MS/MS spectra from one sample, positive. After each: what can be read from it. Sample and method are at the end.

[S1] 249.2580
95.0856: 1.00 C7H11+ loss of C11H22 | 109.1013: 0.72 C8H13+ loss of C10H20 | 81.0701: 0.66 C6H9+ loss of C12H24 | 67.0547: 0.25 C5H7+ loss of C13H26 | 123.1169: 0.24 C9H15+ loss of C9H18 | 249.2579: 0.23 C18H33+ (precursor) | 83.0858: 0.21 C6H11+ loss of C12H22 | 97.1013: 0.18 C7H13+ loss of C11H20
69.0703: 0.14 C5H9+ loss of C13H24 | 193.1223: 0.12
Result: Ion formula C18H33+; adduct and structure open. Elutes at 696 s.

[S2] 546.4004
89.0599: 1.00 | 133.0860: 0.62 | 71.0859: 0.33 C5H11+ | 85.1015: 0.30 C6H13+ | 121.0648: 0.30 C8H9O+ | 247.2054: 0.26 C17H27O+ | 291.2319: 0.25 C19H31O2+ | 165.0912: 0.19 C10H13O2+
177.1127: 0.17 | 57.0705: 0.17 C4H9+
Result: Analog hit: Nonoxynol-9 | CCCCCCCCCc1ccc(OCCOCCOCCOCCOCCOCCOCCOCCOCCO)cc1 | [M+NH4]+ | delta -88.0524 | -C4H8O2. (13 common, 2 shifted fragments) Likely C29H52O8, observed as [M+NH4]+. The formula is firmer than the structure. Elutes at 682 s.

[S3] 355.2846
95.0857: 1.00 C7H11+ | 81.0702: 0.98 C6H9+ | 319.2637: 0.93 C21H35O2+ loss of 2 H2O | 121.1013: 0.78 C9H13+ | 355.2843: 0.68 C21H39O4+ (precursor) | 109.1013: 0.59 C8H13+ | 67.0546: 0.55 C5H7+ | 245.2269: 0.55 C18H29+ loss of C3H10O4
263.2374: 0.54 C18H31O+ loss of C3H8O3 | 97.1013: 0.54 C7H13+
Result: Ion formula C21H39O4+; adduct and structure open. Elutes at 696 s.
Chance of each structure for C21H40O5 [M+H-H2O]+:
- 11-hydroxyhenicosanedioic acid, O=C(O)CCCCCCCCCC(O)CCCCCCCCCC(=O)O: 0.11
- other: 0.89

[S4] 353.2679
353.2666: 1.00 C21H37O4+ (precursor) | 261.2221: 0.30 C18H29O+ loss of C3H8O3 | 81.0700: 0.27 C6H9+ | 95.0857: 0.26 C7H11+ | 109.1013: 0.22 C8H13+ | 135.1168: 0.13 C10H15+ | 107.0854: 0.13 C8H11+ | 121.1013: 0.13 C9H13+
312.3262: 0.11 | 123.1167: 0.11 C9H15+
Result: [M+H]+ of C21H36O4. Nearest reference: MG 18:3; the fit is partial. Double-bond position and branching are not determined. Class: monoacylglycerol. Elutes at 684 s.

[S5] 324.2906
247.2423: 1.00 C18H31+ loss of C2H7NO2 | 265.2528: 0.97 C18H33O+ loss of C2H5NO | 57.0704: 0.88 C4H9+ | 71.0859: 0.81 C5H11+ | 69.0703: 0.65 C5H9+ | 83.0857: 0.63 C6H11+ | 135.1169: 0.62 C10H15+ loss of C10H23NO2 | 97.1013: 0.62 C7H13+
95.0856: 0.61 C7H11+ | 81.0701: 0.58 C6H9+
Result: [M+H]+ of NAE 18:2, C20H37NO2 (rule-based lipid annotation). Elutes at 686 s.

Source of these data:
MS platform: Q Exactive
Study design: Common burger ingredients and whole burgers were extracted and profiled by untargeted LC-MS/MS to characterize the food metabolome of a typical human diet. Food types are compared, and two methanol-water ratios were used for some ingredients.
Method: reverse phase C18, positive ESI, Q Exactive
Extract: methanol-water 4:1
Material: Burger
Study: Burger ingredients common human diet
